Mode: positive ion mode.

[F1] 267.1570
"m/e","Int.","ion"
"267.1573","1.00","C13H24NaO4+ precursor"
"249.1464","0.15","C13H22NaO3+"
"250.1470","0.02",""
"249.1087","0.01",""
-> The ion is C13H24NaO4+. It comes off at 3.3 min.

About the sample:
Sample origin: Leptospira
MS platform: maXis
Medium: medium with vitamin B12
Method: C18 LC-MS/MS positive mode, maXis
Strain: Paris
Study: Leptospira-media-test
Accession: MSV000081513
